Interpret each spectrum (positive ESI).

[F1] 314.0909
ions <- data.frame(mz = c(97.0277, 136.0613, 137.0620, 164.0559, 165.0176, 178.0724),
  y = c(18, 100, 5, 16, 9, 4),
  label = c("C5H5O2+", "C5H6N5+ (C6H10O4S lost)", NA, "C6H6N5O+ (C5H10O3S lost)", NA, "C7H8N5O+ (C4H8O3S lost)"))
Tentative: 5'-Deoxy-5'-(methylsulfinyl)adenosine (C11H15N5O4S, [M+H]+), CS(=O)CC1OC(n2cnc3c(N)ncnc32)C(O)C1O, or a close isomer. Class: Nucleosides, nucleotides, and analogues > 5'-deoxyribonucleosides. Retention 0.3 min.

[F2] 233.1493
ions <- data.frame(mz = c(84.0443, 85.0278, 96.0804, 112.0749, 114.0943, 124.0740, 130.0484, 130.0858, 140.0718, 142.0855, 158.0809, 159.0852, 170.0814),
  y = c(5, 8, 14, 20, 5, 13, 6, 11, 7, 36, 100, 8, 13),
  label = c("C4H6NO+ (C6H15NO3 lost)", "C4H5O2+ (C6H16N2O2 lost)", "C6H10N+ (C4H11NO4 lost)", "C6H10NO+ (C4H11NO3 lost)", NA, NA, NA, "C6H12NO2+ (C4H9NO2 lost)", NA, "C7H12NO2+ (C3H9NO2 lost)", "C7H12NO3+ (C3H9NO lost)", NA, "C8H12NO3+ (C2H9NO lost)"))
Ion C10H21N2O4+, likely [M+H]+ of C10H20N2O4; structure open. Class: Carboxylic acids and derivatives. Estimated probability 0.75. Retention 0.3 min.
Candidates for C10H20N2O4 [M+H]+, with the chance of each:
CCNC(=O)CCC(NCC(C)O)C(=O)O (in silico): 0.17
none of these: 0.83

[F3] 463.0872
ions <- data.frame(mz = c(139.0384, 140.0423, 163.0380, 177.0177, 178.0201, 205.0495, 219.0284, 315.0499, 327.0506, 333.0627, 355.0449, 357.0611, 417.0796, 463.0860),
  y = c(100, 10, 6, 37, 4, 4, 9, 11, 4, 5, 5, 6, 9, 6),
  label = c("C7H7O3+", NA, "C9H7O3+", "C9H5O4+", NA, NA, "C11H7O5+", "C16H11O7+ (C5H8O5 lost)", NA, NA, "C18H11O8+ (C3H8O4 lost)", "C18H13O8+ (C3H6O4 lost)", "C20H17O10+ (CH2O2 lost)", "precursor"))
The ion is C21H19O12+. Estimated probability 0.99. Retention 0.4 min.

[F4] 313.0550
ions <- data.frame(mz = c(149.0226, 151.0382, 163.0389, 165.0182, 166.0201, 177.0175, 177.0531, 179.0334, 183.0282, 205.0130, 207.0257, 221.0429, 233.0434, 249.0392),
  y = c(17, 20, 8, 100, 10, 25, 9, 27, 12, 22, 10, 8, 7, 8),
  label = c("C8H5O3+ (C5H8O6 lost)", "C8H7O3+ (C5H6O6 lost)", "C9H7O3+ (C4H6O6 lost)", "C8H5O4+ (C5H8O5 lost)", NA, "C9H5O4+ (C4H8O5 lost)", "C10H9O3+ (C3H4O6 lost)", "C9H7O4+ (C4H6O5 lost)", "C8H7O5+ (C5H6O4 lost)", NA, NA, "C11H9O5+ (C2H4O4 lost)", "C12H9O5+ (CH4O4 lost)", "C12H9O6+ (CH2O2 + H2O lost)"))
The ion is C13H13O9+. Estimated probability 0.97. Retention 0.4 min.

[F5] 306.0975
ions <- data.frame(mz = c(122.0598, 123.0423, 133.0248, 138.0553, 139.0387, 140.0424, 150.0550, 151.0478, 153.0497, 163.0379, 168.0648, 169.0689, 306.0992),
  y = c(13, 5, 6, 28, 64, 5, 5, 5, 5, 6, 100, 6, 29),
  label = c("C7H8NO+ (C8H8O5 lost)", NA, NA, "C7H8NO2+ (C8H8O4 lost)", "C7H7O3+ (C8H9NO3 lost)", NA, "C8H8NO2+ (C7H8O4 lost)", NA, NA, "C9H7O3+ (C6H9NO3 lost)", "C8H10NO3+ (C7H6O3 lost)", NA, "precursor"))
Ion C15H16NO6+, likely [M+H]+ of C15H15NO6; structure open. Estimated probability 0.97. Retention 0.5 min.
Candidates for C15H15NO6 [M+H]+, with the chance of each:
Nc1c(O)cc(C2Oc3cc(O)cc(O)c3CC2O)cc1O: 0.15
Nc1cc(C2Oc3cc(O)cc(O)c3CC2O)cc(O)c1O (in silico): 0.04
none of these: 0.81

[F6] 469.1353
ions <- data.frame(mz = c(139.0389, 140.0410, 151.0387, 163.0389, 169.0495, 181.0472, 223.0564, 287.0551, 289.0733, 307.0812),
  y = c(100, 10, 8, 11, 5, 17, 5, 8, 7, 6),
  label = c("C7H7O3+", NA, "C8H7O3+", "C9H7O3+", "C8H9O4+", NA, NA, "C15H11O6+ (C6H14O6 lost)", NA, "C15H15O7+ (C6H10O5 lost)"))
Ion C21H25O12+, likely [M+H]+ of C21H24O12; structure open. Class: Flavonoids. Estimated probability 0.97. Retention 0.5 min.

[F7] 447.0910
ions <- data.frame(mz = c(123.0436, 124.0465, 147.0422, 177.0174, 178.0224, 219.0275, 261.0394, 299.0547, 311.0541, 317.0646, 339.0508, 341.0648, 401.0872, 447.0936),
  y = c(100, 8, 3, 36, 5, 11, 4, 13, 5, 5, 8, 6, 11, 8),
  label = c("C7H7O2+", NA, NA, "C9H5O4+", NA, "C11H7O5+", NA, "C16H11O6+ (C5H8O5 lost)", "C17H11O6+ (C4H8O5 lost)", "C16H13O7+ (C5H6O4 lost)", "C18H11O7+ (C3H8O4 lost)", "C18H13O7+ (C3H6O4 lost)", "C20H17O9+ (CH2O2 lost)", "precursor"))
The ion is C21H19O11+. Estimated probability 0.99. Retention 0.5 min.

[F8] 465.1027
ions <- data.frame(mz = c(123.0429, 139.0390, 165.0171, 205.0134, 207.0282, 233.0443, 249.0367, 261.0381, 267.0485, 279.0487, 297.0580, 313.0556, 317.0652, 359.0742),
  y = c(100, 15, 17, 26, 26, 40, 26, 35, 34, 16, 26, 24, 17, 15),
  label = c("C7H7O2+", "C7H7O3+", "C8H5O4+", NA, "C10H7O5+", "C12H9O5+", NA, "C13H9O6+", "C12H11O7+ (C9H10O5 lost)", "C13H11O7+ (C8H10O5 lost)", "C13H13O8+ (C8H8O4 lost)", "C13H13O9+ (C8H8O3 lost)", "C16H13O7+ (C5H8O5 lost)", "C18H15O8+ (C3H6O4 lost)"))
The ion is C21H21O12+. Estimated probability 1.00. Retention 0.6 min.

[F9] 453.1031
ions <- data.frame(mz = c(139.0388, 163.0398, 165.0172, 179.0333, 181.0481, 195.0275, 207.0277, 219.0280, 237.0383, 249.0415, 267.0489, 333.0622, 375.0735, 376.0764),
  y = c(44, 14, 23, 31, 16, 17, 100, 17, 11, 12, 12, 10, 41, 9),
  label = c("C7H7O3+", NA, "C8H5O4+", "C9H7O4+", "C9H9O4+", "C9H7O5+", "C10H7O5+", "C11H7O5+", "C11H9O6+", NA, "C12H11O7+ (C8H10O5 lost)", NA, NA, NA))
Ion C20H21O12+, likely [M+H]+ of C20H20O12; structure open. Estimated probability 0.95. Retention 0.6 min.

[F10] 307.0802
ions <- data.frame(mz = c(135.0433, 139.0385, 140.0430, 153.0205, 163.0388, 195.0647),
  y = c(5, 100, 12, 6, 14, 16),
  label = c("C8H7O2+ (C7H8O5 lost)", "C7H7O3+ (C8H8O4 lost)", NA, NA, "C9H7O3+ (C6H8O4 lost)", "C10H11O4+ (C5H4O3 lost)"))
[M+H]+, C15H14O7, Oc1cc(O)c2c(c1)OC(c1cc(O)c(O)c(O)c1)C(O)C2, Epigallocatechin [level 2]. (Phenylpropanoids and polyketides > Flavonoids). Retention 0.7 min.

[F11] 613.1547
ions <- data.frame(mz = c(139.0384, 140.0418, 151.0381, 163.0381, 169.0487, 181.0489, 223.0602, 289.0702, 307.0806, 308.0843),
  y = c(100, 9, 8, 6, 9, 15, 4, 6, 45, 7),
  label = c("C7H7O3+", NA, "C8H7O3+", "C9H7O3+", "C8H9O4+", "C9H9O4+", NA, "C15H13O6+", "C15H15O7+", NA))
The ion is C30H29O14+. Class: Flavonoids. Estimated probability 1.00. Retention 1.4 min.
Candidates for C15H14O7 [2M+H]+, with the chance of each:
Epigallocatechin, Oc1cc(O)c2c(c1)OC(c1cc(O)c(O)c(O)c1)C(O)C2: 0.30
none of these: 0.70

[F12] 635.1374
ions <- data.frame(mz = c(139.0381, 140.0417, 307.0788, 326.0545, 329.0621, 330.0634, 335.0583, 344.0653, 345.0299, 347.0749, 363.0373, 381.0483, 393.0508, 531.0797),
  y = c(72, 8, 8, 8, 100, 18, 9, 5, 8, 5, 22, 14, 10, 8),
  label = c("C7H7O3+", NA, NA, NA, "C15H14NaO7+", NA, NA, NA, NA, "C17H15O8+", NA, NA, NA, NA))
The ion is C30H28NaO14+. Class: Flavonoids. Estimated probability 1.00. Retention 1.5 min.

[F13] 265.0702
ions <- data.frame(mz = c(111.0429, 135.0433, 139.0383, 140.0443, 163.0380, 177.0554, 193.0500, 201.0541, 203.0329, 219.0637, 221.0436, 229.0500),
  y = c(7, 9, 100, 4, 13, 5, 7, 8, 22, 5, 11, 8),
  label = c("C6H7O2+ (C7H6O4 lost)", "C8H7O2+ (C5H6O4 lost)", "C7H7O3+ (C6H6O3 lost)", NA, "C9H7O3+ (C4H6O3 lost)", NA, "C10H9O4+ (C3H4O2 lost)", "C12H9O3+ (CH2O2 + H2O lost)", "C11H7O4+ (C2H6O2 lost)", "C12H11O4+ (CH2O2 lost)", "C11H9O5+ (C2H4O lost)", "C13H9O4+ (2 H2O lost)"))
Ion C13H13O6+, likely [M+H]+ of C13H12O6; structure open. Estimated probability 0.95. Retention 1.6 min.

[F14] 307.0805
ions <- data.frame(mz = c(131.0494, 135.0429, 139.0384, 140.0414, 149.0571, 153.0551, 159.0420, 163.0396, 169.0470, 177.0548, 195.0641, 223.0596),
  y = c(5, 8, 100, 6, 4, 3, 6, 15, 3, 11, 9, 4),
  label = c(NA, "C8H7O2+ (C7H8O5 lost)", "C7H7O3+ (C8H8O4 lost)", NA, NA, "C8H9O3+ (C7H6O4 lost)", NA, NA, NA, "C10H9O3+ (C5H6O4 lost)", "C10H11O4+ (C5H4O3 lost)", "C11H11O5+ (C4H4O2 lost)"))
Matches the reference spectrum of Epigallocatechin. Formula C15H14O7, ion [M+H]+, structure Oc1cc(O)c2c(c1)OC(c1cc(O)c(O)c(O)c1)C(O)C2. No standard was run, so an isomer is possible. Class: Phenylpropanoids and polyketides > Flavonoids. Retention 1.7 min.

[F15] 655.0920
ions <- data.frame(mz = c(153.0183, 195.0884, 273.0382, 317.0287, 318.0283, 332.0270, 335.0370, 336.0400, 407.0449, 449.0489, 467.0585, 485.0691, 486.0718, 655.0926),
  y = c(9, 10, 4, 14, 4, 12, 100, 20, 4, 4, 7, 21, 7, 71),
  label = c("C7H5O4+", NA, NA, "C15H9O8+", NA, "C17H9NaO6+•", NA, NA, NA, NA, NA, NA, NA, "precursor"))
Ion C28H24NaO17+, likely [M+Na]+ of C28H24O17; structure open. Estimated probability 0.94. Retention 1.8 min.
Candidates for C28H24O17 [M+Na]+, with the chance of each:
O=C(OC1Cc2c(O)cc3c(c2OC1c1cc(O)c(O)c(O)c1)C1(O)C(=O)OC(C(O)CO)C1(O)O3)c1cc(O)c(O)c(O)c1: 0.21
O=C1OC(C(O)COc2c(O)cc(O)c3c2OC(c2cc(O)c(O)c(O)c2)C(OC(=O)c2cc(O)c(O)c(O)c2)C3)C(O)=C1O: 0.03
none of these: 0.76

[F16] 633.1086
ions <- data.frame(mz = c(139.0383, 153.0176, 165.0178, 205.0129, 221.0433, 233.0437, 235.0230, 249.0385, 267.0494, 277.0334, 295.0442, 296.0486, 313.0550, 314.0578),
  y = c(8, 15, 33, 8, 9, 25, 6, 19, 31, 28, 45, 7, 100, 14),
  label = c("C7H7O3+", "C7H5O4+", "C8H5O4+", NA, "C11H9O5+", "C12H9O5+", "C11H7O6+", "C12H9O6+", "C12H11O7+", "C13H9O7+", "C13H11O8+", NA, "C13H13O9+", NA))
Ion C28H25O17+, likely [M+H]+ of C28H24O17; structure open. Estimated probability 0.96. Retention 1.8 min.
Candidates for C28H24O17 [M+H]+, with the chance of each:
O=C(OC1Cc2c(O)cc3c(c2OC1c1cc(O)c(O)c(O)c1)C1(O)C(=O)OC(C(O)CO)C1(O)O3)c1cc(O)c(O)c(O)c1: 0.37
O=C1OC(C(O)COc2c(O)cc(O)c3c2OC(c2cc(O)c(O)c(O)c2)C(OC(=O)c2cc(O)c(O)c(O)c2)C3)C(O)=C1O: 0.03
none of these: 0.60

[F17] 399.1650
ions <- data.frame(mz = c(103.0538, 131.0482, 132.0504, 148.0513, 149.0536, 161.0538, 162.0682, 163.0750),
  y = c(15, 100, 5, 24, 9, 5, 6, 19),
  label = c("C8H7+", "C9H7O+", NA, "C9H8O2+•", NA, NA, NA, "C10H11O2+"))
Ion C19H27O9+, likely [M+H]+ of C19H26O9; structure open. Estimated probability 0.93. Retention 2.9 min.

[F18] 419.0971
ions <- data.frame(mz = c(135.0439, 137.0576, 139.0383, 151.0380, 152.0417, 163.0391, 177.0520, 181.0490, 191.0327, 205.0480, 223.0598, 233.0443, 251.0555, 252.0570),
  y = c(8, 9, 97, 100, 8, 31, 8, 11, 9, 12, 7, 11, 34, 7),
  label = c("C8H7O2+", NA, "C7H7O3+", "C8H7O3+", NA, "C9H7O3+", NA, "C9H9O4+", "C10H7O4+", "C11H9O4+", "C11H11O5+ (C9H8O5 lost)", "C12H9O5+ (C8H10O5 lost)", "C12H11O6+ (C8H8O4 lost)", NA))
The ion is C20H19O10+. Class: Flavonoids. Estimated probability 0.93. Retention 3.0 min.

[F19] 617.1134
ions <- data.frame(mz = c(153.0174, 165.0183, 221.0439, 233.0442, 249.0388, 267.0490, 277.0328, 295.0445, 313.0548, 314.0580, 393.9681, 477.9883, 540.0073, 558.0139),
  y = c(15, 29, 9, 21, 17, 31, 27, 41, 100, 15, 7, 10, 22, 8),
  label = c("C7H5O4+", "C8H5O4+", "C11H9O5+", "C12H9O5+", "C12H9O6+", "C12H11O7+", "C13H9O7+", "C13H11O8+", "C13H13O9+", NA, NA, NA, NA, NA))
Ion C28H25O16+, likely [M+H]+ of C28H24O16; structure open. Class: Flavonoids. Estimated probability 0.97. Retention 3.0 min.

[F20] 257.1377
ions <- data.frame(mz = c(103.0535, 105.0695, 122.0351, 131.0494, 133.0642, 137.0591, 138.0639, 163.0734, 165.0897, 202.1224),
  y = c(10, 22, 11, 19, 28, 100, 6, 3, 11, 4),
  label = c("C8H7+ (C5H14O5 lost)", "C8H9+ (C5H12O5 lost)", "C7H6O2+•", "C9H7O+ (C4H14O4 lost)", "C9H9O+ (C4H12O4 lost)", "C8H9O2+ (C5H12O3 lost)", NA, NA, "C10H13O2+ (C3H8O3 lost)", NA))
Ion C13H21O5+, likely [M+H]+ of C13H20O5; structure open. Estimated probability 0.95. Retention 3.0 min.
Candidates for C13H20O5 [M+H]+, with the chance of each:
2-[4-(3-Hydroxypropyl)-2-methoxyphenoxy]-1,3-propanediol, COc1cc(CCCO)ccc1OC(CO)CO: 0.38
COc1cc(CCC(O)CC(O)CO)ccc1O (in silico): 0.07
6-(3-hydroxy-4-methoxyphenyl)hexane-1,2,4-triol, COc1ccc(CCC(O)CC(O)CO)cc1O: 0.03
none of these: 0.52

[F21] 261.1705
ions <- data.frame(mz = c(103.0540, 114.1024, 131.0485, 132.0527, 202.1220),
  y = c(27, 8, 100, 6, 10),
  label = c("C8H7+ (C6H14N4O lost)", "C5H12N3+ (C9H9NO lost)", "C9H7O+ (C5H14N4 lost)", NA, "C13H16NO+ (CH5N3 lost)"))
Ion C14H21N4O+, likely [M+H]+ of C14H20N4O; structure open. Class: Cinnamic acids and derivatives. Estimated probability 0.98. Retention 3.0 min.
Candidates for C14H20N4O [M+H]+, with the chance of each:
N-[4-(diaminomethylideneamino)butyl]-3-phenylprop-2-enamide, N=C(N)NCCCCNC(=O)C=Cc1ccccc1 (in silico): 0.23
none of these: 0.77

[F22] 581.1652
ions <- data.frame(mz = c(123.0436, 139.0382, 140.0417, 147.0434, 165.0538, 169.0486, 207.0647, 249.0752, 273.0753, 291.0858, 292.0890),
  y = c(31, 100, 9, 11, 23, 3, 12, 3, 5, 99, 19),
  label = c("C7H7O2+", "C7H7O3+", NA, "C9H7O2+", "C9H9O3+", NA, "C11H11O4+", NA, "C15H13O5+", "C15H15O6+", NA))
The ion is C30H29O12+. Class: Flavonoids. Estimated probability 1.00. Retention 3.0 min.

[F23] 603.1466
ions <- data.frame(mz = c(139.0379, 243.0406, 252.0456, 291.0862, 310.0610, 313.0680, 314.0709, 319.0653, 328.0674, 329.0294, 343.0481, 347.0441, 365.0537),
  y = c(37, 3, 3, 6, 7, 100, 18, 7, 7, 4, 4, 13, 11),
  label = c("C7H7O3+", NA, NA, "C15H15O6+", NA, NA, NA, "C12H15O10+", NA, NA, NA, NA, NA))
The ion is C30H28NaO12+. Class: Flavonoids. Estimated probability 0.98. Retention 3.1 min.

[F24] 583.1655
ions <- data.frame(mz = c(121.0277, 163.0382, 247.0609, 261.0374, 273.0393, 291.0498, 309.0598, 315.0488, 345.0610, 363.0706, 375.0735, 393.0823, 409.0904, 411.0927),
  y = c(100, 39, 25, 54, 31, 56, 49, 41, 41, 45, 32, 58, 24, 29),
  label = c("C7H5O2+", "C9H7O3+", NA, "C13H9O6+", "C14H9O6+", "C14H11O7+", "C14H13O8+", "C16H11O7+", "C17H13O8+", "C17H15O9+", "C11H19O14+", "C18H17O10+ (C8H14O5 lost)", NA, "C18H19O11+ (C8H12O4 lost)"))
Ion C26H31O15+, likely [M+H]+ of C26H30O15; structure open. Estimated probability 0.96. Retention 3.1 min.
Candidates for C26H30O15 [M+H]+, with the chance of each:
O=C(CC(=O)c1c(O)c(C2OCC(O)C(O)C2O)c(O)c(C2OC(CO)C(O)C(O)C2O)c1O)c1ccc(O)cc1: 0.12
none of these: 0.88

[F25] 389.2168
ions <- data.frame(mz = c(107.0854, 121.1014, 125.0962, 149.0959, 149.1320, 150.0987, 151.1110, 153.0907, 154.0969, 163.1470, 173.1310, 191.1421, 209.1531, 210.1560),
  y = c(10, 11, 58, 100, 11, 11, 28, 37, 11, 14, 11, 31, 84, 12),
  label = c("C8H11+", "C9H13+", "C8H13O+", "C10H13O+", "C11H17+", NA, "C10H15O+", "C9H13O2+", NA, "C12H19+", "C13H17+", "C13H19O+ (C6H14O7 lost)", "C13H21O2+ (C6H12O6 lost)", NA))
Ion C19H33O8+, likely [M+H]+ of C19H32O8; structure open. Class: Fatty Acyls. Estimated probability 0.99. Retention 3.2 min.

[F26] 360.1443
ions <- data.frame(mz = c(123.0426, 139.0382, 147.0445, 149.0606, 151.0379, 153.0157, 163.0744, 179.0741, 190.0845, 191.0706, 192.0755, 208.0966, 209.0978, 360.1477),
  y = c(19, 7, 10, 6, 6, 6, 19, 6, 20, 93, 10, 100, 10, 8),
  label = c(NA, "C7H7O3+", "C9H7O2+", NA, "C8H7O3+", NA, "C10H11O2+ (C9H11NO4 lost)", NA, "C11H12NO2+ (C8H10O4 lost)", "C11H11O3+ (C8H11NO3 lost)", NA, "C11H14NO3+ (C8H8O3 lost)", NA, NA))
Ion C19H22NO6+, likely [M+H]+ of C19H21NO6; structure open. Class: Flavonoids. Estimated probability 0.96. Retention 3.3 min.
Candidates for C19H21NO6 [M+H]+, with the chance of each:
Oc1ccc(C2Oc3cc(O)c(C4CCCN4)c(O)c3CC2O)cc1O (in silico): 0.12
Oc1ccc(C2Oc3c(c(O)cc(O)c3C3CCCN3)CC2O)cc1O (in silico): 0.03
none of these: 0.85

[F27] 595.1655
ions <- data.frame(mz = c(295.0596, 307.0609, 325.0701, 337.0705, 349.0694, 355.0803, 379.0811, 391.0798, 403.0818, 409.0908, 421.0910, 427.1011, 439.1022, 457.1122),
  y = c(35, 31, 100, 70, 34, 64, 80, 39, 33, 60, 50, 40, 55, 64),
  label = c("C17H11O5+", "C18H11O5+", "C18H13O6+", "C19H13O6+", NA, "C19H15O7+", NA, NA, NA, NA, NA, "C22H19O9+ (C5H12O6 lost)", NA, "C23H21O10+ (C4H10O5 lost)"))
Level 2: Vicenin 2 | C27H30O15 | [M+H]+ | O=c1cc(-c2ccc(O)cc2)oc2c(C3OC(CO)C(O)C(O)C3O)c(O)c(C3OC(CO)C(O)C(O)C3O)c(O)c12 Alternative with the same formula: 5,7-dihydroxy-3-(4-hydroxyphenyl)-6,8-bis[3,4,5-trihydroxy-6-(hydroxymethyl)oxan-2-yl]chromen-4-one (O=c1c(-c2ccc(O)cc2)coc2c(C3OC(CO)C(O)C(O)C3O)c(O)c(C3OC(CO)C(O)C(O)C3O)c(O)c12). (Phenylpropanoids and polyketides / Flavonoids). Retention 3.3 min.

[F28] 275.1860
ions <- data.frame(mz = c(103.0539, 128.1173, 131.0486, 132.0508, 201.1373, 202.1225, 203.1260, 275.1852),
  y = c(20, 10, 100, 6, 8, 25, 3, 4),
  label = c("C8H7+ (C7H16N4O lost)", "C6H14N3+ (C9H9NO lost)", "C9H7O+ (C6H16N4 lost)", NA, "C13H17N2+ (C2H6N2O lost)", "C13H16NO+ (C2H7N3 lost)", NA, "precursor"))
Ion C15H23N4O+, likely [M+H]+ of C15H22N4O; structure open. Estimated probability 0.94. Retention 3.3 min.
Candidates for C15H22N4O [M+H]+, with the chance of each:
CNC(=N)NCCCCNC(=O)C=Cc1ccccc1 (in silico): 0.22
none of these: 0.78

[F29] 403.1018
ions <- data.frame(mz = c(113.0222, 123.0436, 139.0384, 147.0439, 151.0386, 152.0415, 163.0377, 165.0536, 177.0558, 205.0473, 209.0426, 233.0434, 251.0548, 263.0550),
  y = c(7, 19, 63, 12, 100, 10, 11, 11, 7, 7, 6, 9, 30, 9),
  label = c("C5H5O3+", "C7H7O2+", "C7H7O3+", "C9H7O2+", "C8H7O3+", NA, "C9H7O3+", "C9H9O3+", NA, NA, "C10H9O5+ (C10H10O4 lost)", "C12H9O5+ (C8H10O4 lost)", "C12H11O6+ (C8H8O3 lost)", "C13H11O6+ (C7H8O3 lost)"))
Ion C20H19O9+, likely [M+H]+ of C20H18O9; structure open. Estimated probability 0.96. Retention 3.4 min.
Candidates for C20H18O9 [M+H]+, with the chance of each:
O=C1COC(Cc2c(O)cc(O)c3c2OC(c2ccc(O)c(O)c2)C(O)C3)=C1O: 0.15
O=C1COC(Cc2c(O)cc3c(c2O)CC(O)C(c2ccc(O)c(O)c2)O3)=C1O: 0.10
none of these: 0.75

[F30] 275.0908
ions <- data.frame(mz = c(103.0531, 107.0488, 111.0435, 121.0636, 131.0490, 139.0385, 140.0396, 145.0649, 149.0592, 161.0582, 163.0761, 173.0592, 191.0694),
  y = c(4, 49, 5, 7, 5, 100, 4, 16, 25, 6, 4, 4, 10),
  label = c("C8H7+ (C7H8O5 lost)", "C7H7O+ hydroxybenzyl", "C6H7O2+ (C9H8O3 lost)", "C8H9O+ (C7H6O4 lost)", "C9H7O+ (C6H8O4 lost)", "C7H7O3+ (C8H8O2 lost)", NA, "C10H9O+ (C5H6O4 lost)", "C9H9O2+ (C6H6O3 lost)", "C10H9O2+ (C5H6O3 lost)", NA, "C11H9O2+ (C4H6O3 lost)", "C11H11O3+ (C4H4O2 lost)"))
[M+H]+ of Afzelechin (C15H14O5); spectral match. Oc1ccc(C2Oc3cc(O)cc(O)c3CC2O)cc1. Belongs to Phenylpropanoids and polyketides / Flavonoids. Retention 3.4 min.

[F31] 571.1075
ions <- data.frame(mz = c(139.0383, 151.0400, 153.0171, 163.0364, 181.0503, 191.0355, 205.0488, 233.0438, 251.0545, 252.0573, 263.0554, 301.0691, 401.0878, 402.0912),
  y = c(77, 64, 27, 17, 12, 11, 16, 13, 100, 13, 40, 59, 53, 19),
  label = c("C7H7O3+", NA, "C7H5O4+", NA, NA, NA, "C11H9O4+", "C12H9O5+", "C12H11O6+", NA, "C13H11O6+", "C16H13O6+", "C20H17O9+ (C7H6O5 lost)", NA))
Ion C27H23O14+, likely [M+H]+ of C27H22O14; structure open. Class: Flavonoids. Estimated probability 0.97. Retention 3.4 min.

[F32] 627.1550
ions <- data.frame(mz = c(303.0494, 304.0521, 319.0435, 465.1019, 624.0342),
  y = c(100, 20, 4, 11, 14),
  label = c("C15H11O7+", NA, "C15H11O8+", "C21H21O12+ (C6H10O5 lost)", NA))
The ion is C27H31O17+. Class: Flavonoids. Estimated probability 0.99. Retention 3.5 min.
Candidates, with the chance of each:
Delphinidin 3,5-diglucoside, OCC1OC(Oc2cc3c(OC4OC(CO)C(O)C(O)C4O)cc(O)cc3[o+]c2-c2cc(O)c(O)c(O)c2)C(O)C(O)C1O as [M]+: 0.18
q-Gal-glu, O=c1c(OC2OC(CO)C(O)C(O)C2O)c(-c2ccc(O)c(O)c2)oc2cc(OC3OC(CO)C(O)C(O)C3O)cc(O)c12 as [M+H]+: 0.08
none of these: 0.74

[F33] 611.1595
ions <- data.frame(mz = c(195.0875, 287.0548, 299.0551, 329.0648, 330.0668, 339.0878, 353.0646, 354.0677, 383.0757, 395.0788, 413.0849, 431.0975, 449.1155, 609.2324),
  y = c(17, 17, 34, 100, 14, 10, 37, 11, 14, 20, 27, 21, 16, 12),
  label = c(NA, "C15H11O6+", "C16H11O6+", "C17H13O7+", NA, NA, "C19H13O7+", NA, "C20H15O8+", "C14H19O13+", "C21H17O9+ (C6H14O7 lost)", "C21H19O10+ (C6H12O6 lost)", NA, NA))
The ion is C27H31O16+. Estimated probability 1.00. Retention 3.5 min.

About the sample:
Source given for the study: food metagenome
Instrument: maXis
Method: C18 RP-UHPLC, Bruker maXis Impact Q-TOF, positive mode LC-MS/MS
Material: food and beverage
Extract: ethanol
Title: Global Foodomics dataset 3500
Tags: food
